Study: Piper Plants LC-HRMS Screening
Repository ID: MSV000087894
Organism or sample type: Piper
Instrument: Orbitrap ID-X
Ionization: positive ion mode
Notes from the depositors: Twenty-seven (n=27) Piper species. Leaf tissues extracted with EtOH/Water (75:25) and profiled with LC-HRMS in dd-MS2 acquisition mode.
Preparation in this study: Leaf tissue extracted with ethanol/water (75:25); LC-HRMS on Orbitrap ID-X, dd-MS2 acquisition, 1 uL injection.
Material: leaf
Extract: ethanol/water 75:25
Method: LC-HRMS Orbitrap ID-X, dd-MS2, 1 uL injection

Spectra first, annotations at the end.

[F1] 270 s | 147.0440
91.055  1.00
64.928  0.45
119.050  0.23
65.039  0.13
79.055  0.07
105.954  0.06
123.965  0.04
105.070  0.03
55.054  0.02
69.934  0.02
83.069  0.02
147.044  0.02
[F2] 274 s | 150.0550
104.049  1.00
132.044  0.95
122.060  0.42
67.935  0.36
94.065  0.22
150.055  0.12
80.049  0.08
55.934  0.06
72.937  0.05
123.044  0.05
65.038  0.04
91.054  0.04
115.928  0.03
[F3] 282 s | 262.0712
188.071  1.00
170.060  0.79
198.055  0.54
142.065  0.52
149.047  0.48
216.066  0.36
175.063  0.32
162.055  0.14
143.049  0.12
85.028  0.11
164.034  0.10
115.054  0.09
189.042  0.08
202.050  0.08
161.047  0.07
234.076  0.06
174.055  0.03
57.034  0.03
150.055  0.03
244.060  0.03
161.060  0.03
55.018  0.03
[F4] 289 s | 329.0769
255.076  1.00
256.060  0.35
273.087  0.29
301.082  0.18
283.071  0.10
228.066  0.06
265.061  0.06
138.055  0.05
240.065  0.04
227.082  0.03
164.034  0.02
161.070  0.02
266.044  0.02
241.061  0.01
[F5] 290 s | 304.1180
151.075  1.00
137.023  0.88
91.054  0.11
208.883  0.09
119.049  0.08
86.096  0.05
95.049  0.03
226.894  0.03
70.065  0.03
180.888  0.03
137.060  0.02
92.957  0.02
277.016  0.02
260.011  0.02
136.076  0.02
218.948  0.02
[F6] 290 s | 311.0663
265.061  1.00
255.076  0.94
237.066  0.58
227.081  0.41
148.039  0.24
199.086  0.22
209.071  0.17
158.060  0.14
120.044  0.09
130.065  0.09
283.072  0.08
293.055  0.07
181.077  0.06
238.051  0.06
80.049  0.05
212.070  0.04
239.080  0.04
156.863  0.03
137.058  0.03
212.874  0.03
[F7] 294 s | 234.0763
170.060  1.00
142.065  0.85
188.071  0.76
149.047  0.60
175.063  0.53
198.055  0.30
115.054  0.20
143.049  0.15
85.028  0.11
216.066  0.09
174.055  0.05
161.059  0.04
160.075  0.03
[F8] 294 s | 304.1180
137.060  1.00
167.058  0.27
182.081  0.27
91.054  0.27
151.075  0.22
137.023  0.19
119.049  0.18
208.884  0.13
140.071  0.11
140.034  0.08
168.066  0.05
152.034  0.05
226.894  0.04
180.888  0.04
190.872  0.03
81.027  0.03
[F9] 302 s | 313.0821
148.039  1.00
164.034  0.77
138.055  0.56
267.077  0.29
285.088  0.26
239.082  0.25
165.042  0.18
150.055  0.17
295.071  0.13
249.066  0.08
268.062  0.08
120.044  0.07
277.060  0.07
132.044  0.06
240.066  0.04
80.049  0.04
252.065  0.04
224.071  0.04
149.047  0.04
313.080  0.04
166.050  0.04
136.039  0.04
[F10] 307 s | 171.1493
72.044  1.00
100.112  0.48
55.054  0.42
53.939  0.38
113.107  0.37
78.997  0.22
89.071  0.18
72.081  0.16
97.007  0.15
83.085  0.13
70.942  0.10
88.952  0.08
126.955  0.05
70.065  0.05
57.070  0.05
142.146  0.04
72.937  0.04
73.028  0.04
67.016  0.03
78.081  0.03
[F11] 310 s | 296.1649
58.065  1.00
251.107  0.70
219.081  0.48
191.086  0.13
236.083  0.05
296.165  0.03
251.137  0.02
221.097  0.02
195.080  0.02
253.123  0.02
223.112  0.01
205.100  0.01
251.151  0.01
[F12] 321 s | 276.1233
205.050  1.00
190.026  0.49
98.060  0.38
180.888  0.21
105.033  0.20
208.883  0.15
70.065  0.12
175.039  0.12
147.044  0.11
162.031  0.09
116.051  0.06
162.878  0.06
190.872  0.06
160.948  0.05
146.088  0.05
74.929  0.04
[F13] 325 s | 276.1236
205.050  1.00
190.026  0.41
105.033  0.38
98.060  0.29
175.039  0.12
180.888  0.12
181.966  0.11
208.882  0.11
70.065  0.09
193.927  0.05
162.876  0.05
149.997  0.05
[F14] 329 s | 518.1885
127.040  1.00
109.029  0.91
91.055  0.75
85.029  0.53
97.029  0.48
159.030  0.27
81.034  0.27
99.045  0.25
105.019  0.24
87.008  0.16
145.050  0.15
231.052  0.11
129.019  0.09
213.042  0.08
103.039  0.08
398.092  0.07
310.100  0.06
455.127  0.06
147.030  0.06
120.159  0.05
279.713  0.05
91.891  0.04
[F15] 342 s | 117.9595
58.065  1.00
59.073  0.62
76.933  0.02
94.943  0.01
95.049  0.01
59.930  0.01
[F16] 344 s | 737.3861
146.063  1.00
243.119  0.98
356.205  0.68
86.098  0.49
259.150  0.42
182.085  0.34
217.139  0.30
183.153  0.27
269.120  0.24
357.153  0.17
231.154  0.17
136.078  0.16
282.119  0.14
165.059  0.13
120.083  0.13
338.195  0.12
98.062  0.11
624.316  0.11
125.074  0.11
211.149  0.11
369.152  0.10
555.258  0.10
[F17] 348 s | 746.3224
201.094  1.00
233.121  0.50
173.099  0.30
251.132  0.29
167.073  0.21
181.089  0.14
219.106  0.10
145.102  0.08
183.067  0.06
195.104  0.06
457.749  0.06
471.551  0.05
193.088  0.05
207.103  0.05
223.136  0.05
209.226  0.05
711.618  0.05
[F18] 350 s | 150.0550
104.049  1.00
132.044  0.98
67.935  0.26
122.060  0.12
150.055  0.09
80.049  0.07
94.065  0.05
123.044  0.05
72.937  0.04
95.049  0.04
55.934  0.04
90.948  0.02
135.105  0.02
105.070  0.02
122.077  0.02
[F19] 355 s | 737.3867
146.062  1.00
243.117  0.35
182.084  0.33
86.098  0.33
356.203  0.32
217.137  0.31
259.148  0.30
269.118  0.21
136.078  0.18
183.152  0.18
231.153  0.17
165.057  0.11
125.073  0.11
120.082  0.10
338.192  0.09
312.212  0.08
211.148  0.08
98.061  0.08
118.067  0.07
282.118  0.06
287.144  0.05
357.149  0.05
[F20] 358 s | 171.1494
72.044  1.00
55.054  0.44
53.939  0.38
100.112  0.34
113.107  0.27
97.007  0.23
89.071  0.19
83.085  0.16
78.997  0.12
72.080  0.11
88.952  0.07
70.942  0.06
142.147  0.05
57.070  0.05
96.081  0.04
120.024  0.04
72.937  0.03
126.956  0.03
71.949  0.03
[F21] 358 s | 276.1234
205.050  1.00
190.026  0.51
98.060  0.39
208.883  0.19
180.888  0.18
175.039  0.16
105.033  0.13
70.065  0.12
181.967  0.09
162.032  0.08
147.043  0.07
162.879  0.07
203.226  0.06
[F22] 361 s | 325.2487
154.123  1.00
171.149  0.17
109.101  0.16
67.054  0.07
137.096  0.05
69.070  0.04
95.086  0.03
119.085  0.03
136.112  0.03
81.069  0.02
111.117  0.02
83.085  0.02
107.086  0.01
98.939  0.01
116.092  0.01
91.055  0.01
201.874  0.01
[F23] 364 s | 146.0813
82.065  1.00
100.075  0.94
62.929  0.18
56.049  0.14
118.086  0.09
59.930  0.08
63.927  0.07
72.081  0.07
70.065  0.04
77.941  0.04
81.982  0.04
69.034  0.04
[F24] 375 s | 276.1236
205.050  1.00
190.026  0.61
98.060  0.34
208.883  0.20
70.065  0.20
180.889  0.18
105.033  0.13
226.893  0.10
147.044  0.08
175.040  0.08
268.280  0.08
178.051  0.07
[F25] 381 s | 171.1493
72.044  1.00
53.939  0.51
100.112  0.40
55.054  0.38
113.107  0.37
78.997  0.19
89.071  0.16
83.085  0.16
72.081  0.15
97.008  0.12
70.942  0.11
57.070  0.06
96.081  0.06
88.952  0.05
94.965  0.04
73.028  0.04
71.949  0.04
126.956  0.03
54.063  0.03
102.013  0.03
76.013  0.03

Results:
F1 (147.0440): Composition C9H7O2+; not identified further.
F2 (150.0550): C8H8NO2+; most likely C8H7NO2 as [M+H]+. No structure assigned.
Candidates for C8H7NO2 [M+H]+, with the chance of each: 5,6-Dihydroxyindole, Oc1cc2cc[nH]c2cc1O: 16% | 3H-indole-2,3-diol, OC1=Nc2ccccc2C1O: 4% | none of these: 80%
F3 (262.0712): C13H12NO5+; most likely C13H11NO5 as [M+H]+. No structure assigned.
F4 (329.0769): C16H13N2O6+; most likely C16H12N2O6 as [M+H]+. No structure assigned. (p = 0.79).
Candidates for C16H12N2O6 [M+H]+, with the chance of each: O=CNc1ccc(O)c2c1C(=O)c1c(O)ccc(NC=O)c1C2O (in silico): 13% | none of these: 87%
F5 (304.1180): Composition C16H18NO5+; not identified further.
F6 (311.0663): Composition C16H11N2O5+; not identified further. (p = 1.00)
F7 (234.0763): C12H12NO4+; most likely C12H11NO4 as [M+H]+. No structure assigned.
F8 (304.1180): Fragments: 182.081 C9H12NO3+, 151.075 C9H11O2+, 137.060 C8H9O2+, 91.054 C7H7+. C16H18NO5+; most likely C16H17NO5 as [M+H]+. No structure assigned. (p = 0.94)
F9 (313.0821): Composition C16H13N2O5+; not identified further. (p = 1.00)
F10 (171.1493): C9H19N2O+; most likely C9H18N2O as [M+H]+. No structure assigned. (p = 0.97).
Candidates for C9H18N2O [M+H]+, with the chance of each: 3-Cyclohexyl-1,1-dimethylurea, CN(C)C(=O)NC1CCCCC1: 17% | none of these: 83%
F11 (296.1649): Main product ions: 251.107 C17H15O2+, 58.065 C3H8N+. C19H22NO2+; most likely C19H22NO2 as [M]+. No structure assigned. Likely class: Aporphines. (p = 0.98).
Candidates for C19H22NO2 [M]+, with the chance of each: COc1ccc2c(c1O)-c1cccc3c1C(C2)[N+](C)(C)CC3: 14% | COc1cc2c3c(c1O)-c1ccccc1CC3[N+](C)(C)CC2 (in silico): 12% | Annonamine, COc1c(O)cc2c3c1-c1ccccc1CC3[N+](C)(C)CC2: 8% | none of these: 66%
F12 (276.1233): C15H18NO4+; most likely C15H17NO4 as [M+H]+. No structure assigned.
Candidates for C15H17NO4 [M+H]+, with the chance of each: COc1cc2c(cc1C=CC(=O)N1CCCC1)OCO2: 20% | COc1cc(C=CC(=O)N2CCCC2)cc2c1OCO2: 5% | none of these: 75%
F13 (276.1236): C15H18NO4+; most likely C15H17NO4 as [M+H]+. No structure assigned.
Candidates for C15H17NO4 [M+H]+, with the chance of each: COc1cc2c(cc1C=CC(=O)N1CCCC1)OCO2: 19% | COc1cc(C=CC(=O)N2CCCC2)cc2c1OCO2: 5% | none of these: 76%
F14 (518.1885): C22H32NO13+; most likely C22H28O13 as [M+NH4]+. No structure assigned.
F15 (117.9595): No annotation.
F16 (737.3861): Unassigned.
F17 (746.3224): Unknown.
F18 (150.0550): C8H8NO2+; most likely C8H7NO2 as [M+H]+. No structure assigned. (p = 0.95).
Candidates for C8H7NO2 [M+H]+, with the chance of each: 5,6-Dihydroxyindole, Oc1cc2cc[nH]c2cc1O: 17% | 3H-indole-2,3-diol, OC1=Nc2ccccc2C1O: 4% | none of these: 79%
F19 (737.3867): Not annotated.
F20 (171.1494): C9H19N2O+; most likely C9H18N2O as [M+H]+. No structure assigned. (p = 0.97).
Candidates for C9H18N2O [M+H]+, with the chance of each: 3-Cyclohexyl-1,1-dimethylurea, CN(C)C(=O)NC1CCCCC1: 36% | none of these: 64%
F21 (276.1234): Main product ions: 205.050 C11H9O4+, 175.039 C10H7O3+, 98.060 C5H8NO+. C15H18NO4+; most likely C15H17NO4 as [M+H]+. No structure assigned. (p = 0.97).
Candidates for C15H17NO4 [M+H]+, with the chance of each: COc1cc2c(cc1C=CC(=O)N1CCCC1)OCO2: 20% | COc1cc(C=CC(=O)N2CCCC2)cc2c1OCO2: 5% | none of these: 75%
F22 (325.2487): C18H33N2O3+; most likely C18H32N2O3 as [M+H]+. No structure assigned.
F23 (146.0813): Fragment formulas: 118.086 C5H12NO2+, 100.075 C5H10NO+, 82.065 C5H8N+, 72.081 C4H10N+, 70.065 C4H8N+, 56.049 C3H6N+. C6H12NO3+; most likely C6H11NO3 as [M+H]+. No structure assigned. Likely class: Carboxylic acids and derivatives. (p = 0.99).
Candidates for C6H11NO3 [M+H]+, with the chance of each: CN1CC(O)CC1C(=O)O: 37% | O=C(O)C1CCC(O)CN1: 7% | (4-hydroxy-1-methylpyrrolidin-2-yl) formate, CN1CC(O)CC1OC=O: 4% | none of these: 52%
F24 (276.1236): C15H18NO4+; most likely C15H17NO4 as [M+H]+. No structure assigned. (p = 0.97).
Candidates for C15H17NO4 [M+H]+, with the chance of each: COc1cc2c(cc1C=CC(=O)N1CCCC1)OCO2: 20% | COc1cc(C=CC(=O)N2CCCC2)cc2c1OCO2: 5% | none of these: 75%
F25 (171.1493): C9H19N2O+; most likely C9H18N2O as [M+H]+. No structure assigned.
Candidates for C9H18N2O [M+H]+, with the chance of each: 3-Cyclohexyl-1,1-dimethylurea, CN(C)C(=O)NC1CCCCC1: 36% | none of these: 64%
